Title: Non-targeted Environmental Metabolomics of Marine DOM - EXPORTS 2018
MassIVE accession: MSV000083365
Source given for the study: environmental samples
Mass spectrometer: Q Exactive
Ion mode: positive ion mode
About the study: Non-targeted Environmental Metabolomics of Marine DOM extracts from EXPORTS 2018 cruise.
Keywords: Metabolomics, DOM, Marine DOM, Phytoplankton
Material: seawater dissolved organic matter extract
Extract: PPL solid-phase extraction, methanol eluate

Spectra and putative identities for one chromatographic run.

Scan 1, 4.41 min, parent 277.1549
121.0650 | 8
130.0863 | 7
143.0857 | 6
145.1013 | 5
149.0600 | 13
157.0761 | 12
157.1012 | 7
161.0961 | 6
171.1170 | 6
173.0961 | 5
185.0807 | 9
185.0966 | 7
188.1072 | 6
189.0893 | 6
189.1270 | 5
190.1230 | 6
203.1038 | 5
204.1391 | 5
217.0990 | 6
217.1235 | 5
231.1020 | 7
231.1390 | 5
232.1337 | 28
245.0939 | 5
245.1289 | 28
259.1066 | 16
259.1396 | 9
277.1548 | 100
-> The ion is C15H21N2O3+.
Annotated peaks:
  121.0650 = C8H9O+
  130.0863 = C6H12NO2+
  143.0857 = C11H11+
  145.1013 = C11H13+
  149.0600 = C9H9O2+
  157.0761 = C10H9N2+
  157.1012 = C12H13+
  161.0961 = C11H13O+
  171.1170 = C13H15+
  173.0961 = C12H13O+
  185.0966 = C13H13O+ loss of C2H8N2O2
  188.1072 = C12H14NO+ loss of C3H7NO2
  189.1270 = C13H17O+ loss of C2H4N2O2
  190.1230 = C12H16NO+ loss of C3H5NO2
  204.1391 = C13H18NO+ loss of C2H3NO2
  231.1020 = C14H15O3+ loss of CH6N2
  232.1337 = C14H18NO2+ loss of CH3NO
  245.1289 = C14H17N2O2+ loss of CH4O
  277.1548 = C15H21N2O3+ (precursor)

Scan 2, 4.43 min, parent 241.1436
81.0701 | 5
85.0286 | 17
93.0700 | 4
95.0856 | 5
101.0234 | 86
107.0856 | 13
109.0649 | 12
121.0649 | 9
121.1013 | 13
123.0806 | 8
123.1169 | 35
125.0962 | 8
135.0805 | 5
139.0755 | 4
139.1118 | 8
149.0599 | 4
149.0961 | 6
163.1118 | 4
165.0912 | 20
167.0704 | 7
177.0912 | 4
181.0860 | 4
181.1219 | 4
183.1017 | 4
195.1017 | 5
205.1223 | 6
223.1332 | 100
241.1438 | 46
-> Likely formula C13H20O4 ([M+H]+, ion C13H21O4+).
Annotated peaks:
  81.0701 = C6H9+
  85.0286 = C4H5O2+
  93.0700 = C7H9+
  95.0856 = C7H11+
  101.0234 = C4H5O3+
  107.0856 = C8H11+
  109.0649 = C7H9O+
  121.0649 = C8H9O+
  121.1013 = C9H13+
  123.1169 = C9H15+
  125.0962 = C8H13O+
  135.0805 = C9H11O+
  139.0755 = C8H11O2+
  139.1118 = C9H15O+
  149.0961 = C10H13O+ loss of C3H8O3
  163.1118 = C11H15O+ loss of C2H6O3
  165.0912 = C10H13O2+ loss of C3H8O2
  167.0704 = C9H11O3+ loss of C4H10O
  177.0912 = C11H13O2+ loss of C2H8O2
  181.0860 = C10H13O3+ loss of C3H8O
  181.1219 = C11H17O2+ loss of C2H4O2
  183.1017 = C10H15O3+ loss of C3H6O
  195.1017 = C11H15O3+ loss of C2H6O
  205.1223 = C13H17O2+ loss of 2 H2O
  223.1332 = C13H19O3+ loss of H2O
  241.1438 = C13H21O4+ (precursor)

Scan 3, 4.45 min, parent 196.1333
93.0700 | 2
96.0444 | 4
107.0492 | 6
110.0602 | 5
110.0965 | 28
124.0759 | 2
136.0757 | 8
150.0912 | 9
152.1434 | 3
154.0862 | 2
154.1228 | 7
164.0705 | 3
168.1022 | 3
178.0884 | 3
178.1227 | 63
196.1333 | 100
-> The ion is C11H18NO2+.
Annotated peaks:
  96.0444 = C5H6NO+
  107.0492 = C7H7O+ loss of C4H11NO
  110.0602 = C6H8NO+ loss of C5H10O
  110.0965 = C7H12N+ loss of C4H6O2
  136.0757 = C8H10NO+ loss of C3H8O
  150.0912 = C9H12NO+ loss of C2H6O
  152.1434 = C10H18N+ loss of CO2
  154.1228 = C9H16NO+ loss of C2H2O
  168.1022 = C9H14NO2+ loss of C2H4
  178.1227 = C11H16NO+ loss of H2O
  196.1333 = C11H18NO2+ (precursor)

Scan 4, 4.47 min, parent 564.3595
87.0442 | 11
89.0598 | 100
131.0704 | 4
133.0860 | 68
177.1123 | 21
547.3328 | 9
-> Neutral formula C24H50O13 ([M+NH4]+); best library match dodecaethylene glycol, SMILES OCCOCCOCCOCCOCCOCCOCCOCCOCCOCCOCCOCCO. Regioisomers cannot be ruled out by MS2.
Annotated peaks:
  87.0442 = C4H7O2+
  89.0598 = C4H9O2+
  131.0704 = C6H11O3+
  133.0860 = C6H13O3+
  177.1123 = C8H17O4+
  547.3328 = C24H51O13+ loss of NH3

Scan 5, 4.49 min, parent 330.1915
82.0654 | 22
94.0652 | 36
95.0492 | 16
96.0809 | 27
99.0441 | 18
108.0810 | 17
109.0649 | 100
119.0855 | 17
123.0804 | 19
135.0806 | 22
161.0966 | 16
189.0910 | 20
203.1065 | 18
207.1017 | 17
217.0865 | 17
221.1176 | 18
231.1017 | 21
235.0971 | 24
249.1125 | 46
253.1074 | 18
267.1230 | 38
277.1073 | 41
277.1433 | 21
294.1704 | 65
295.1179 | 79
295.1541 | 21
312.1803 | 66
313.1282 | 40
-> The ion is C16H28NO6+.
Annotated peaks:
  82.0654 = C5H8N+
  94.0652 = C6H8N+
  95.0492 = C6H7O+
  96.0809 = C6H10N+
  99.0441 = C5H7O2+
  108.0810 = C7H10N+
  109.0649 = C7H9O+
  119.0855 = C9H11+
  135.0806 = C9H11O+
  161.0966 = C11H13O+
  203.1065 = C13H15O2+
  217.0865 = C13H13O3+
  221.1176 = C13H17O3+
  231.1017 = C14H15O3+ loss of C2H13NO3
  235.0971 = C13H15O4+ loss of C3H13NO2
  249.1125 = C14H17O4+ loss of C2H11NO2
  253.1074 = C13H17O5+ loss of C3H11NO
  267.1230 = C14H19O5+ loss of C2H9NO
  277.1433 = C16H21O4+ loss of 2 H2O + NH3
  294.1704 = C16H24NO4+ loss of 2 H2O
  295.1541 = C16H23O5+ loss of H2O + NH3
  312.1803 = C16H26NO5+ loss of H2O

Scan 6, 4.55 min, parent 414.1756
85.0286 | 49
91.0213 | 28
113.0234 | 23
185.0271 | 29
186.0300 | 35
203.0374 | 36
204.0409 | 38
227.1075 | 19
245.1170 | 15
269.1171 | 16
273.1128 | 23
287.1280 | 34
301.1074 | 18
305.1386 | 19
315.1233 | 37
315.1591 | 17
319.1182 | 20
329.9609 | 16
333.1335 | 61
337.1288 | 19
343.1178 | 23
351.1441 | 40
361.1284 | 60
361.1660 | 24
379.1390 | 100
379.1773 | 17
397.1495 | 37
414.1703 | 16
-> The ion is C19H28NO9+.
Annotated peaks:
  85.0286 = C4H5O2+
  113.0234 = C5H5O3+
  204.0409 = C11H8O4+•
  227.1075 = C15H15O2+
  245.1170 = C15H17O3+
  269.1171 = C17H17O3+
  273.1128 = C16H17O4+
  287.1280 = C17H19O4+
  301.1074 = C17H17O5+
  305.1386 = C17H21O5+
  315.1233 = C18H19O5+ loss of CH9NO4
  319.1182 = C17H19O6+ loss of C2H9NO3
  333.1335 = C18H21O6+ loss of CH7NO3
  337.1288 = C17H21O7+ loss of C2H7NO2
  343.1178 = C19H19O6+ loss of H9NO3
  351.1441 = C18H23O7+ loss of CH5NO2
  361.1284 = C19H21O7+ loss of 2 H2O + NH3
  379.1390 = C19H23O8+ loss of H2O + NH3
  397.1495 = C19H25O9+ loss of NH3

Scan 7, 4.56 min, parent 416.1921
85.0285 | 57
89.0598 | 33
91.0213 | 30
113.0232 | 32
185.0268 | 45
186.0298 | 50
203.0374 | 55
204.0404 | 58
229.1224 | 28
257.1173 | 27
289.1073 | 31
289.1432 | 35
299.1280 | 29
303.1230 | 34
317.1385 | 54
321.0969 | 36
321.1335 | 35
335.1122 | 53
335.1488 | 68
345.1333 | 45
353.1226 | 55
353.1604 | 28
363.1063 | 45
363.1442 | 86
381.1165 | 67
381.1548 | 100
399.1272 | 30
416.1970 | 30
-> The ion is C19H30NO9+.
Annotated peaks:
  85.0285 = C4H5O2+
  89.0598 = C4H9O2+
  113.0232 = C5H5O3+
  257.1173 = C16H17O3+
  289.1073 = C16H17O5+
  289.1432 = C17H21O4+
  299.1280 = C18H19O4+
  303.1230 = C17H19O5+
  317.1385 = C18H21O5+ loss of CH9NO4
  321.0969 = C16H17O7+ loss of C3H13NO2
  321.1335 = C17H21O6+ loss of C2H9NO3
  335.1122 = C17H19O7+ loss of C2H11NO2
  335.1488 = C18H23O6+ loss of CH7NO3
  345.1333 = C19H21O6+ loss of H9NO3
  353.1226 = C17H21O8+ loss of C2H9NO
  353.1604 = C18H25O7+ loss of CH5NO2
  363.1442 = C19H23O7+ loss of 2 H2O + NH3
  381.1548 = C19H25O8+ loss of H2O + NH3

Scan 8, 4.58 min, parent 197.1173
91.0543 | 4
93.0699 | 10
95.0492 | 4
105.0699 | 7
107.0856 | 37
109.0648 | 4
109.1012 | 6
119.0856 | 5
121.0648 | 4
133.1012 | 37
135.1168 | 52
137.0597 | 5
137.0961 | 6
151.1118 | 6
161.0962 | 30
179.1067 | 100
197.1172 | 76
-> Loliolide, C11H16O3, [M+H]+, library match (level 2). SMILES CC1(C)CC(O)CC2(C)OC(=O)C=C12.
Annotated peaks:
  91.0543 = C7H7+
  93.0699 = C7H9+
  95.0492 = C6H7O+
  105.0699 = C8H9+ loss of C3H8O3
  107.0856 = C8H11+ loss of C3H6O3
  109.0648 = C7H9O+ loss of C4H8O2
  109.1012 = C8H13+ loss of C3H4O3
  119.0856 = C9H11+ loss of C2H6O3
  121.0648 = C8H9O+ loss of C3H8O2
  133.1012 = C10H13+ loss of CH2O2 + H2O
  135.1168 = C10H15+ loss of CH2O3
  137.0597 = C8H9O2+ loss of C3H8O
  137.0961 = C9H13O+ loss of C2H4O2
  151.1118 = C10H15O+ loss of CH2O2
  161.0962 = C11H13O+ loss of 2 H2O
  179.1067 = C11H15O2+ loss of H2O
  197.1172 = C11H17O3+ (precursor)

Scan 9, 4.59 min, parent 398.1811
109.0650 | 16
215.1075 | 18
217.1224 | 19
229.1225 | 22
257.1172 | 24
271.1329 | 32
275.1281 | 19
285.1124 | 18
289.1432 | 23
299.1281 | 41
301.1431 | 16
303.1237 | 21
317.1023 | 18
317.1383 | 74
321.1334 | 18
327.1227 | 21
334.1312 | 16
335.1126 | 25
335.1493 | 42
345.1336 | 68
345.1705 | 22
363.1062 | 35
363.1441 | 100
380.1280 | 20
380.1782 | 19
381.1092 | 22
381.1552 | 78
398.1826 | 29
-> Likely formula C19H24O8 ([M+NH4]+, ion C19H28NO8+).
Annotated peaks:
  109.0650 = C7H9O+
  215.1075 = C14H15O2+
  217.1224 = C14H17O2+
  229.1225 = C15H17O2+
  257.1172 = C16H17O3+
  271.1329 = C17H19O3+
  275.1281 = C16H19O4+
  285.1124 = C17H17O4+
  289.1432 = C17H21O4+
  299.1281 = C18H19O4+ loss of CH9NO4
  301.1431 = C18H21O4+ loss of CH7NO4
  303.1237 = C17H19O5+ loss of C2H9NO3
  317.1023 = C17H17O6+ loss of C2H11NO2
  317.1383 = C18H21O5+ loss of CH7NO3
  321.1334 = C17H21O6+ loss of C2H7NO2
  327.1227 = C19H19O5+ loss of H9NO3
  335.1126 = C17H19O7+ loss of C2H9NO
  335.1493 = C18H23O6+ loss of CH5NO2
  345.1336 = C19H21O6+ loss of 2 H2O + NH3
  363.1441 = C19H23O7+ loss of H2O + NH3
  381.1552 = C19H25O8+ loss of NH3
  398.1826 = C19H28NO8+ (precursor)

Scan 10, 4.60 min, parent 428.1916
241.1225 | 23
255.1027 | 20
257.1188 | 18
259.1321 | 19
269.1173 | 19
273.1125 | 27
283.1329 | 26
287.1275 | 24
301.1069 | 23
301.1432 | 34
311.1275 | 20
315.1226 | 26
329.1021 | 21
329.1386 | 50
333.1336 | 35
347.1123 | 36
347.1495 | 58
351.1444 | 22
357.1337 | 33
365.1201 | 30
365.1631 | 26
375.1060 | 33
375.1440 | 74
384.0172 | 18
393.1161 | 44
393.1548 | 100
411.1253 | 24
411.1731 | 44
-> Likely formula C20H26O9 ([M+NH4]+, ion C20H30NO9+).
Annotated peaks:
  259.1321 = C16H19O3+
  269.1173 = C17H17O3+
  283.1329 = C18H19O3+
  287.1275 = C17H19O4+
  301.1069 = C17H17O5+
  301.1432 = C18H21O4+
  311.1275 = C19H19O4+
  315.1226 = C18H19O5+
  329.1021 = C18H17O6+ loss of C2H13NO3
  329.1386 = C19H21O5+ loss of CH9NO4
  333.1336 = C18H21O6+ loss of C2H9NO3
  347.1123 = C18H19O7+ loss of C2H11NO2
  347.1495 = C19H23O6+ loss of CH7NO3
  351.1444 = C18H23O7+ loss of C2H7NO2
  357.1337 = C20H21O6+ loss of H9NO3
  375.1440 = C20H23O7+ loss of 2 H2O + NH3
  393.1548 = C20H25O8+ loss of H2O + NH3

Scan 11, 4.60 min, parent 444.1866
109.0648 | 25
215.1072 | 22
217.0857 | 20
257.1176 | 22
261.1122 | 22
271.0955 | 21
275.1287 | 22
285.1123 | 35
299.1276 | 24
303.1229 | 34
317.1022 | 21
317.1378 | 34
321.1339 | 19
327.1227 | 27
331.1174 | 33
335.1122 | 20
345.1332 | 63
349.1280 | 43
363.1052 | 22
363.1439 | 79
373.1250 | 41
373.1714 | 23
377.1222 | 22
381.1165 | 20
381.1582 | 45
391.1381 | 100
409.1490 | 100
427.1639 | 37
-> Likely formula C20H26O10 ([M+NH4]+, ion C20H30NO10+).
Annotated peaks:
  109.0648 = C7H9O+
  215.1072 = C14H15O2+
  217.0857 = C13H13O3+
  261.1122 = C15H17O4+
  275.1287 = C16H19O4+
  285.1123 = C17H17O4+
  299.1276 = C18H19O4+
  303.1229 = C17H19O5+
  317.1022 = C17H17O6+
  317.1378 = C18H21O5+
  321.1339 = C17H21O6+
  327.1227 = C19H19O5+
  331.1174 = C18H19O6+
  335.1122 = C17H19O7+
  345.1332 = C19H21O6+ loss of CH9NO4
  349.1280 = C18H21O7+ loss of C2H9NO3
  363.1439 = C19H23O7+ loss of CH7NO3
  377.1222 = C19H21O8+ loss of CH9NO2
  391.1381 = C20H23O8+ loss of 2 H2O + NH3
  409.1490 = C20H25O9+ loss of H2O + NH3

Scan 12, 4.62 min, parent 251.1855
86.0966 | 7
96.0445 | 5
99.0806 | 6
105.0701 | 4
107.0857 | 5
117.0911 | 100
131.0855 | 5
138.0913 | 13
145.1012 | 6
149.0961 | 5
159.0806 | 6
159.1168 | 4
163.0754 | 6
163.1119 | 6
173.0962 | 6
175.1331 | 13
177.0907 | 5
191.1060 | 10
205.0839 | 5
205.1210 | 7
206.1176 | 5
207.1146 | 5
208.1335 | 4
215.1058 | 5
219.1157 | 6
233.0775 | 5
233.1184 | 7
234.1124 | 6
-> Likely formula C12H26O5 ([M+H]+, ion C12H27O5+).
Annotated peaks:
  99.0806 = C6H11O+
  105.0701 = C8H9+
  107.0857 = C8H11+
  117.0911 = C6H13O2+
  131.0855 = C10H11+
  149.0961 = C10H13O+
  163.1119 = C11H15O+ loss of CH12O4
  175.1331 = C9H19O3+ loss of C3H8O2
